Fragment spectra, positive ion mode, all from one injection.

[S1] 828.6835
105.016; 12 / 125.002; 9 / 136.000; 7 / 184.072; 100 "C5H15NO4P+" / 185.073; 16 / 189.006; 9 / 195.097; 7 / 196.864; 7
254.817; 7 / 274.104; 7 "C8H21NO7P+" / 277.915; 7 / 290.950; 6 / 314.077; 9 / 322.843; 10 / 324.008; 6 / 337.278; 13 "C24H35N+•"
343.067; 7 / 349.946; 7 / 353.383; 8 / 354.958; 6 / 367.917; 7 / 384.855; 8 / 388.855; 7 / 389.906; 8
402.872; 8 / 425.313; 7 / 445.014; 7 / 453.039; 7 / 490.669; 11 / 501.045; 7 / 553.260; 14 / 560.039; 8
603.551; 8 / 620.602; 7 / 623.269; 8 / 828.677; 27 "precursor"
Level 3: PC O-40:2 | C48H94NO7P | [M+H]+. Only the total of carbons and double bonds is known. RT = 8.5 min

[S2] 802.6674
51.018; 5 / 86.106; 6 / 104.107; 5 "C5H14NO+" / 109.101; 6 "C8H13+" / 135.847; 6 / 151.007; 5 / 168.042; 6 "C4H11NO4P+" / 171.917; 6
184.072; 100 "C5H15NO4P+" / 185.072; 12 / 240.870; 5 / 244.173; 7 / 244.841; 6 / 283.170; 6 "C19H23O2+" / 296.880; 4 / 307.893; 5
337.106; 6 / 342.773; 5 / 373.952; 5 / 374.825; 5 / 400.740; 5 / 421.028; 6 / 427.259; 6 "C23H40O5P+" / 446.719; 5
453.852; 5 / 463.953; 6 / 484.716; 6 / 491.145; 5 / 504.344; 5 "C26H51NO6P+" / 519.564; 4 / 544.725; 5 / 594.894; 6
659.065; 5 / 716.691; 5 / 763.568; 5 / 802.671; 13 "precursor"
Lipid: PC O-38:1 (C46H92NO7P, [M+H]+). RT = 9.6 min

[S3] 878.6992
135.001; 14 / 158.963; 14 / 163.001; 13 / 184.074; 100 "C5H15NO4P+" / 185.076; 15 / 212.084; 10 / 216.920; 14 / 226.950; 14
270.984; 24 / 281.850; 11 / 288.946; 11 / 291.945; 11 / 295.112; 11 / 370.121; 14 / 403.044; 10 / 410.856; 11
424.732; 12 / 430.140; 10 / 430.912; 12 / 440.026; 12 / 448.784; 11 / 454.911; 14 / 499.294; 14 / 502.805; 18
508.975; 10 / 537.304; 13 / 544.734; 10 / 589.216; 11 / 595.011; 13 / 614.698; 12 / 727.331; 11 / 790.901; 14
817.611; 21 / 820.951; 12 / 876.686; 21 / 878.690; 12
[M+H]+ of PC O-44:5, C52H96NO7P (rule-based lipid annotation). Only the total of carbons and double bonds is known. RT = 9.2 min

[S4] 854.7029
132.996; 11 / 162.996; 11 / 176.067; 11 / 177.008; 9 / 184.048; 12 / 184.073; 100 "C5H15NO4P+" / 185.077; 11 / 220.096; 11 "C12H14NO3+"
260.927; 8 / 283.852; 9 / 326.127; 9 / 344.870; 9 / 402.018; 9 / 402.836; 8 / 420.889; 8 / 460.866; 12
461.067; 18 / 502.893; 9 / 507.889; 8 / 514.781; 9 / 541.213; 11 / 558.135; 9 / 623.125; 9 / 624.753; 11
645.817; 14 / 648.877; 11 / 668.560; 9 "C36H79NO7P+" / 677.482; 12 / 684.880; 12 / 713.187; 9 / 791.589; 10 / 792.619; 9
805.807; 10 / 850.662; 11 / 851.654; 9 / 854.713; 26
ether phosphatidylcholine; PC O-42:3; C50H96NO7P; [M+H]+. RT = 8.2 min

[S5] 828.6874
123.905; 23 / 134.996; 16 / 141.075; 28 / 151.015; 15 "C4H8O4P+" / 169.038; 15 / 184.073; 100 "C5H15NO4P+" / 185.077; 18 / 232.100; 16
282.301; 14 / 286.889; 17 / 303.808; 16 / 314.784; 12 / 316.789; 18 / 330.981; 17 / 332.969; 16 / 350.892; 13
351.219; 16 / 366.101; 12 / 373.902; 19 / 452.954; 18 / 466.800; 17 / 480.058; 14 / 482.867; 14 / 487.978; 21
541.986; 14 / 552.594; 14 / 566.948; 15 / 595.796; 12 / 602.770; 14 / 614.718; 18 / 671.952; 17 / 755.919; 12
787.756; 14 / 790.392; 15 / 810.588; 16 / 828.682; 18 "precursor"
[M+H]+ of PC O-40:2, C48H94NO7P (rule-based lipid annotation). RT = 7.4 min

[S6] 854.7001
61.895; 11 / 140.069; 11 / 147.011; 10 / 184.074; 100 "C5H15NO4P+" / 185.079; 9 / 205.888; 8 / 208.044; 10 / 226.946; 8
276.040; 11 "C10H13O7P+•" / 284.805; 8 / 296.945; 11 / 342.828; 10 / 354.891; 9 / 359.987; 9 / 365.169; 9 / 402.720; 10
438.184; 9 / 461.041; 9 / 470.842; 9 / 484.812; 8 / 493.831; 10 / 505.911; 9 / 506.936; 10 / 520.865; 9
539.734; 11 / 541.380; 10 / 553.141; 10 / 590.615; 9 / 594.879; 10 / 615.733; 9 / 656.663; 10 / 717.324; 9
787.499; 9 / 798.659; 10 / 839.076; 13 / 854.690; 25 "precursor"
Lipid: PC O-42:3 (C50H96NO7P, [M+H]+). RT = 9.9 min

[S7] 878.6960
87.096; 11 / 106.968; 11 / 124.996; 16 / 137.131; 13 "C10H17+" / 161.922; 12 / 168.034; 11 / 184.072; 100 "C5H15NO4P+" / 218.077; 11 "C5H17NO6P+"
219.928; 14 / 226.952; 12 / 236.983; 10 / 248.873; 10 / 255.214; 12 / 260.953; 12 / 273.127; 14 "C20H17O+" / 303.988; 12
311.012; 11 / 330.987; 11 / 386.991; 11 / 418.311; 15 / 473.148; 10 / 500.711; 12 / 503.080; 10 / 509.804; 15
516.767; 10 / 528.908; 12 / 532.347; 11 / 598.059; 10 / 626.812; 10 / 627.872; 12 / 636.720; 10 / 660.297; 17
691.231; 10 / 752.337; 11 / 875.109; 11 / 878.707; 19 "precursor"
[M+H]+ of PC O-44:5, C52H96NO7P (rule-based lipid annotation). Sum composition; the individual chains are not resolved. RT = 8.6 min

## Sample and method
Source: Homo sapiens
Mass spectrometer: maXis
Study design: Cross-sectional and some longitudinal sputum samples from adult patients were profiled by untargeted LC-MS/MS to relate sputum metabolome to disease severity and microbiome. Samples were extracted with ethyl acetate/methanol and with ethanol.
Sample metadata: method: C18 reversed-phase, positive ESI, maXis qTOF; material: mouth rinse
Study: Cross Sectional CF Sputum Samples
